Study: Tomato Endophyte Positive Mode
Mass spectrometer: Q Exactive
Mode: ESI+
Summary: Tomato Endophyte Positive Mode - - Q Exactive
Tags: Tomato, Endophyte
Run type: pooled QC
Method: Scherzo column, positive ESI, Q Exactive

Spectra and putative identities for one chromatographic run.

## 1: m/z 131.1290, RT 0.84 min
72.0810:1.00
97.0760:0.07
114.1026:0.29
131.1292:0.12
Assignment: Best structure, with high confidence: Agmatine, N=C(N)NCCCCN (C5H14N4, [M+H]+). Class: Organonitrogen compounds.
Ranked candidates for C5H14N4 [M+H]+: Agmatine, N=C(N)NCCCCN 93%; something else 7%
Annotated peaks: 131.1292 precursor; 114.1026 C5H12N3+ (loss of NH3); 72.0810 C4H10N+ from *CCCCN

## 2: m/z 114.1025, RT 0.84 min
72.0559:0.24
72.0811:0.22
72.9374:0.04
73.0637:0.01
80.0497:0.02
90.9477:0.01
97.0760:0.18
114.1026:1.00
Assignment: Composition C5H12N3+; not identified further. Class: Organonitrogen compounds.
Annotated peaks: 114.1026 precursor; 97.0760 C5H9N2+ (loss of NH3); 72.0811 C4H10N+ (loss of CH2N2)

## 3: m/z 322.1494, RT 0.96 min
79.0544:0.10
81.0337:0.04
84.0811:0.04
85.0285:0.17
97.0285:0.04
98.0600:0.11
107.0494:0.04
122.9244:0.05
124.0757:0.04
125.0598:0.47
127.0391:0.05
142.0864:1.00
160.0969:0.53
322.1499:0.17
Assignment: Composition C13H24NO8+; not identified further.
Annotated peaks: 322.1499 precursor; 160.0969 C7H14NO3+ (loss of C6H10O5); 142.0864 C7H12NO2+ (loss of C6H12O6); 127.0391 C6H7O3+ (loss of C7H17NO5); 125.0598 C7H9O2+ (loss of C6H15NO6); 124.0757 C7H10NO+ (loss of C6H14O7); 107.0494 C7H7O+; 98.0600 C5H8NO+; 97.0285 C5H5O2+; 85.0285 C4H5O2+; 84.0811 C5H10N+; 79.0544 C6H7+

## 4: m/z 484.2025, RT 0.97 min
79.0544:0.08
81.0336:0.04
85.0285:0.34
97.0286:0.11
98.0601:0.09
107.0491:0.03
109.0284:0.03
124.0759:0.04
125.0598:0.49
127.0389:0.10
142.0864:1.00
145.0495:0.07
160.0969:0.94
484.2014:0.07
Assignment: Composition C19H34NO13+; not identified further.
Annotated peaks: 484.2014 precursor; 160.0969 C7H14NO3+; 145.0495 C6H9O4+; 142.0864 C7H12NO2+; 127.0389 C6H7O3+; 125.0598 C7H9O2+; 98.0601 C5H8NO+; 97.0286 C5H5O2+; 85.0285 C4H5O2+; 79.0544 C6H7+

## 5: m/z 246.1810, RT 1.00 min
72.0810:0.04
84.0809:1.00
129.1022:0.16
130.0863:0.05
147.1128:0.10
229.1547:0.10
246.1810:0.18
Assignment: Likely formula C11H23N3O3 ([M+H]+, ion C11H24N3O3+). Class: Carboxylic acids and derivatives.
Ranked candidates for C11H23N3O3 [M+H]+: Lysylvaline, CC(C)C(NC(=O)C(N)CCCCN)C(=O)O 30%; Valyllysine, CC(C)C(N)C(=O)NC(CCCCN)C(=O)O 5%; something else 65%
Annotated peaks: 246.1810 precursor; 229.1547 C11H21N2O3+ (loss of NH3); 147.1128 C6H15N2O2+ (loss of C5H9NO); 130.0863 C6H12NO2+ (loss of C5H12N2O); 129.1022 C6H13N2O+ (loss of C5H11NO2); 84.0809 C5H10N+ (loss of C6H14N2O3); 72.0810 C4H10N+ (loss of C7H14N2O3)

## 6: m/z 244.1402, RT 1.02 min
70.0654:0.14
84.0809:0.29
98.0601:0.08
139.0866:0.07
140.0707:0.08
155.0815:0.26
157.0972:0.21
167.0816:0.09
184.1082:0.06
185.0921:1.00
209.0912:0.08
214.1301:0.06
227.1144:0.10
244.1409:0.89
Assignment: Likely formula C9H17N5O3 ([M+H]+, ion C9H18N5O3+). Class: Carboxylic acids and derivatives.
Annotated peaks: 244.1409 precursor; 227.1144 C9H15N4O3+ (loss of NH3); 214.1301 C8H16N5O2+ (loss of CH2O); 185.0921 C8H13N2O3+ (loss of CH5N3); 184.1082 C8H14N3O2+ (loss of CH4N2O); 167.0816 C8H11N2O2+ (loss of CH7N3O); 157.0972 C7H13N2O2+ (loss of C2H5N3O); 155.0815 C7H11N2O2+ (loss of C2H7N3O); 140.0707 C7H10NO2+ (loss of C2H8N4O); 139.0866 C7H11N2O+ (loss of C2H7N3O2); 98.0601 C5H8NO+ (loss of C4H10N4O2); 84.0809 C5H10N+ (loss of C4H8N4O3); 70.0654 C4H8N+ (loss of C5H10N4O3)

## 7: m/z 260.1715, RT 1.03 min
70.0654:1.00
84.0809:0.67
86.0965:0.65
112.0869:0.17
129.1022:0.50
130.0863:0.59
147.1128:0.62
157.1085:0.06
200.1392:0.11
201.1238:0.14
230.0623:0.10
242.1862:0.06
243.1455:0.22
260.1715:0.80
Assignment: Likely formula C10H21N5O3 ([M+H]+, ion C10H22N5O3+). Class: Carboxylic acids and derivatives.
Annotated peaks: 260.1715 precursor; 243.1455 C10H19N4O3+ (loss of NH3); 201.1238 C9H17N2O3+ (loss of CH5N3); 200.1392 C9H18N3O2+ (loss of CH4N2O); 157.1085 C6H13N4O+ (loss of C4H9NO2); 147.1128 C6H15N2O2+ (loss of C4H7N3O); 130.0863 C6H12NO2+ (loss of C4H10N4O); 129.1022 C6H13N2O+ (loss of C4H9N3O2); 112.0869 C5H10N3+ (loss of C5H12N2O3); 86.0965 C5H12N+ (loss of C5H10N4O3); 84.0809 C5H10N+ (loss of C5H12N4O3); 70.0654 C4H8N+ (loss of C6H14N4O3)

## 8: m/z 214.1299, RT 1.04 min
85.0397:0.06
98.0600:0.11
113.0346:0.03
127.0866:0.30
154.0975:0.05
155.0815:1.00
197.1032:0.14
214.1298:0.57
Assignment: Composition C8H16N5O2+; not identified further. Class: Carboxylic acids and derivatives.
Annotated peaks: 214.1298 precursor; 197.1032 C8H13N4O2+ (loss of NH3); 155.0815 C7H11N2O2+ (loss of CH5N3); 154.0975 C7H12N3O+ (loss of CH4N2O); 127.0866 C6H11N2O+ (loss of C2H5N3O); 98.0600 C5H8NO+ (loss of C3H8N4O); 85.0397 C3H5N2O+ (loss of C5H11N3O)

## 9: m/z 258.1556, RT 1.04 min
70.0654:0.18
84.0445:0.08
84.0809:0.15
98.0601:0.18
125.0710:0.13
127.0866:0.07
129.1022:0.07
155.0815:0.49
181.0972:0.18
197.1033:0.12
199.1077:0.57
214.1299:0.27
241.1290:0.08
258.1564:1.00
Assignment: Likely formula C10H19N5O3 ([M+H]+, ion C10H20N5O3+).
Ranked candidates for C10H19N5O3 [M+H]+: CC(O)C1NC(=O)C(CCCNC(=N)N)NC1=O (in silico) 16%; something else 84%
Annotated peaks: 258.1564 precursor; 241.1290 C10H17N4O3+ (loss of NH3); 214.1299 C8H16N5O2+ (loss of C2H4O); 199.1077 C9H15N2O3+ (loss of CH5N3); 197.1033 C8H13N4O2+ (loss of C2H7NO); 181.0972 C9H13N2O2+ (loss of CH7N3O); 155.0815 C7H11N2O2+ (loss of C3H9N3O); 129.1022 C6H13N2O+ (loss of C4H7N3O2); 127.0866 C6H11N2O+ (loss of C4H9N3O2); 125.0710 C6H9N2O+ (loss of C4H11N3O2); 98.0601 C5H8NO+ (loss of C5H12N4O2); 84.0809 C5H10N+ (loss of C5H10N4O3); 84.0445 C4H6NO+ (loss of C6H14N4O2); 70.0654 C4H8N+ (loss of C6H12N4O3)

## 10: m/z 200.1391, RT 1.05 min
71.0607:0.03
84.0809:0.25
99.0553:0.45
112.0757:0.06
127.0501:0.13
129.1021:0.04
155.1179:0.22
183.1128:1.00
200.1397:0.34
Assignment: Composition C9H18N3O2+; not identified further. Class: Carboxylic acids and derivatives.
Ranked candidates for C9H17N3O2 [M+H]+: 3-(4-aminobutyl)-6-methylpiperazine-2,5-dione, CC1NC(=O)C(CCCCN)NC1=O 27%; something else 73%
Annotated peaks: 200.1397 precursor; 183.1128 C9H15N2O2+ (loss of NH3); 155.1179 C8H15N2O+ (loss of CH3NO); 129.1021 C6H13N2O+ (loss of C3H5NO); 127.0501 C5H7N2O2+ (loss of C4H11N); 112.0757 C6H10NO+ (loss of C3H8N2O); 99.0553 C4H7N2O+ (loss of C5H11NO); 84.0809 C5H10N+ (loss of C4H8N2O2)

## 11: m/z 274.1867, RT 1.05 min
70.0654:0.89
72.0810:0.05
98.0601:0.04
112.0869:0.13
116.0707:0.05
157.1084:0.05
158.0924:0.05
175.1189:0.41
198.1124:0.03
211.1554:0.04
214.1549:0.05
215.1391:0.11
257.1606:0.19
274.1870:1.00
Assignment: Likely formula C11H23N5O3 ([M+H]+, ion C11H24N5O3+). Class: Carboxylic acids and derivatives.
Ranked candidates for C11H23N5O3 [M+H]+: Arg-Val, CC(C)C(NC(=O)C(N)CCCNC(=N)N)C(=O)O 20%; something else 80%
Annotated peaks: 274.1870 precursor; 257.1606 C11H21N4O3+ (loss of NH3); 215.1391 C10H19N2O3+ (loss of CH5N3); 214.1549 C10H20N3O2+ (loss of CH4N2O); 211.1554 C10H19N4O+ (loss of CH5NO2); 175.1189 C6H15N4O2+ (loss of C5H9NO); 158.0924 C6H12N3O2+ (loss of C5H12N2O); 157.1084 C6H13N4O+ (loss of C5H11NO2); 116.0707 C5H10NO2+ (loss of C6H14N4O); 112.0869 C5H10N3+ (loss of C6H14N2O3); 98.0601 C5H8NO+ (loss of C6H16N4O2); 72.0810 C4H10N+; 70.0654 C4H8N+

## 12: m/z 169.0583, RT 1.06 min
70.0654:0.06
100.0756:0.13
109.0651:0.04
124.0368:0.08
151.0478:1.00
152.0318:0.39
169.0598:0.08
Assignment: Best structure, with high confidence: Glutamine, NC(=O)CCC(N)C(=O)O (C5H10N2O3, [M+Na]+). Class: Carboxylic acids and derivatives.
Ranked candidates for C5H10N2O3 [M+Na]+: Glutamine, NC(=O)CCC(N)C(=O)O 92%; something else 8%
Annotated peaks: 169.0598 precursor; 152.0318 C5H7NNaO3+ (loss of NH3); 151.0478 C5H8N2NaO2+ (loss of H2O); 124.0368 C4H7NNaO2+ (loss of CH3NO); 100.0756 C5H10NO+ (loss of NNaO2); 70.0654 C4H8N+ (loss of CH2NNaO3)

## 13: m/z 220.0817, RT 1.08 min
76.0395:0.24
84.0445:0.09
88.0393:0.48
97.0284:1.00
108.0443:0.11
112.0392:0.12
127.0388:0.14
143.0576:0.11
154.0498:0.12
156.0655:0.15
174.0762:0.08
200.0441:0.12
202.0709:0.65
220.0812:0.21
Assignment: Composition C8H14NO6+; not identified further. Class: Carboxylic acids and derivatives.
Annotated peaks: 220.0812 precursor; 202.0709 C8H12NO5+ (loss of H2O); 174.0762 C7H12NO4+ (loss of CH2O2); 156.0655 C7H10NO3+ (loss of CH2O2 + H2O); 154.0498 C7H8NO3+ (loss of CH6O3); 127.0388 C6H7O3+ (loss of C2H7NO3); 112.0392 C5H6NO2+ (loss of C3H8O4); 108.0443 C6H6NO+ (loss of C2H8O5); 97.0284 C5H5O2+ (loss of C3H9NO4); 88.0393 C3H6NO2+ (loss of C5H8O4); 84.0445 C4H6NO+ (loss of C4H8O5); 76.0395 C2H6NO2+ (loss of C6H8O4)

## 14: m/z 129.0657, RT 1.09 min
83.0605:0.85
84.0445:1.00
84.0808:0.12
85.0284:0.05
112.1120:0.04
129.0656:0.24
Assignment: Composition C5H9N2O2+; not identified further. Class: Carboxylic acids and derivatives.
Ranked candidates: Glutamine, NC(=O)CCC(N)C(=O)O as [M+H-H2O]+ 30%; 2-Amino-4-cyanobutanoic acid, N#CCCC(N)C(=O)O as [M+H]+ 17%; 5-amino-3,4-dihydro-2H-pyrrole-2-carboxylic acid, NC1=NC(C(=O)O)CC1 as [M+H]+ 6%; something else 47%
Annotated peaks: 129.0656 precursor; 85.0284 C4H5O2+ (loss of CH4N2); 84.0445 C4H6NO+ (loss of CH3NO); 83.0605 C4H7N2+ (loss of CH2O2)

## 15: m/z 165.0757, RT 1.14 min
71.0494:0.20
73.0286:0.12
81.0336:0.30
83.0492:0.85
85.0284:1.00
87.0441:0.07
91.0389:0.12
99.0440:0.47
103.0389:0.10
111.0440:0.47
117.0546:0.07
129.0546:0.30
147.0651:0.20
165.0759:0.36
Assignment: Composition C6H13O5+; not identified further.
Annotated peaks: 165.0759 precursor; 147.0651 C6H11O4+ (loss of H2O); 129.0546 C6H9O3+ (loss of 2 H2O); 117.0546 C5H9O3+ (loss of CH4O2); 111.0440 C6H7O2+ (loss of 3 H2O); 103.0389 C4H7O3+ (loss of C2H6O2); 99.0440 C5H7O2+ (loss of CH6O3); 91.0389 C3H7O3+ (loss of C3H6O2); 87.0441 C4H7O2+ (loss of C2H6O3); 85.0284 C4H5O2+ (loss of C2H8O3); 83.0492 C5H7O+ (loss of CH6O4); 81.0336 C5H5O+ (loss of CH8O4); 73.0286 C3H5O2+ (loss of C3H8O3); 71.0494 C4H7O+ (loss of C2H6O4)

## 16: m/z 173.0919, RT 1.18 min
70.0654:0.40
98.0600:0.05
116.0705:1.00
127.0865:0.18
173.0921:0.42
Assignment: Glycyl-L-proline, NCC(=O)N1CCCC1C(=O)O or a close isomer (C7H12N2O3, [M+H]+). Class: Carboxylic acids and derivatives.
Ranked candidates for C7H12N2O3 [M+H]+: Glycyl-L-proline, NCC(=O)N1CCCC1C(=O)O 94%; something else 6%
Annotated peaks: 173.0921 precursor; 127.0865 C6H11N2O+ (loss of CH2O2); 116.0705 C5H10NO2+ (loss of C2H3NO); 98.0600 C5H8NO+ (loss of C2H5NO2); 70.0654 C4H8N+ (loss of C3H5NO3)

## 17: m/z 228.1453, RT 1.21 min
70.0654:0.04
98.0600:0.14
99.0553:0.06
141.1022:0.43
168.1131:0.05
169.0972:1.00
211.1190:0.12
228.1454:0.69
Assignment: Composition C9H18N5O2+; not identified further. Class: Carboxylic acids and derivatives.
Annotated peaks: 228.1454 precursor; 211.1190 C9H15N4O2+ (loss of NH3); 169.0972 C8H13N2O2+ (loss of CH5N3); 168.1131 C8H14N3O+ (loss of CH4N2O); 141.1022 C7H13N2O+ (loss of C2H5N3O); 99.0553 C4H7N2O+ (loss of C5H11N3O); 98.0600 C5H8NO+ (loss of C4H10N4O)

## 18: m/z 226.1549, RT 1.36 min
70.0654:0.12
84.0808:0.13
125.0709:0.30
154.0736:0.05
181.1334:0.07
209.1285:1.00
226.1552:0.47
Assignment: Likely formula C11H19N3O2 ([M+H]+, ion C11H20N3O2+). Class: Carboxylic acids and derivatives.
Ranked candidates for C11H19N3O2 [M+H]+: NCCCCC1NC(=O)C2CCCN2C1=O 30%; something else 70%
Annotated peaks: 226.1552 precursor; 209.1285 C11H17N2O2+ (loss of NH3); 181.1334 C10H17N2O+ (loss of CH3NO); 125.0709 C6H9N2O+ (loss of C5H11NO); 84.0808 C5H10N+ (loss of C6H10N2O2); 70.0654 C4H8N+ (loss of C7H12N2O2)

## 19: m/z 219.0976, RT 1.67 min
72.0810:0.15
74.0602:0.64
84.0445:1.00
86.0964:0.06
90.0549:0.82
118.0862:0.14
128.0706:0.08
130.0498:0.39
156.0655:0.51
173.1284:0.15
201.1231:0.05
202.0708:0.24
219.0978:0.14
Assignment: C8H14N2O5, [M+H]+: Gamma-Glutamylalanine or an isomer (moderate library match). CC(NC(=O)CCC(N)C(=O)O)C(=O)O. Belongs to Carboxylic acids and derivatives.
Annotated peaks: 219.0978 precursor; 202.0708 C8H12NO5+ (loss of NH3); 156.0655 C7H10NO3+ (loss of CH5NO2); 130.0498 C5H8NO3+ (loss of C3H7NO2); 128.0706 C6H10NO2+ (loss of C2H5NO3); 90.0549 C3H8NO2+ (loss of C5H7NO3); 84.0445 C4H6NO+ (loss of C4H9NO4)

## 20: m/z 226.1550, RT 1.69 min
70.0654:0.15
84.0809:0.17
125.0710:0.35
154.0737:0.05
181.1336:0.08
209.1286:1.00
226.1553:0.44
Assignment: Likely formula C11H19N3O2 ([M+H]+, ion C11H20N3O2+). Class: Carboxylic acids and derivatives.
Ranked candidates for C11H19N3O2 [M+H]+: NCCCCC1NC(=O)C2CCCN2C1=O 30%; something else 70%
Annotated peaks: 226.1553 precursor; 209.1286 C11H17N2O2+ (loss of NH3); 181.1336 C10H17N2O+ (loss of CH3NO); 125.0710 C6H9N2O+ (loss of C5H11NO); 84.0809 C5H10N+ (loss of C6H10N2O2); 70.0654 C4H8N+ (loss of C7H12N2O2)
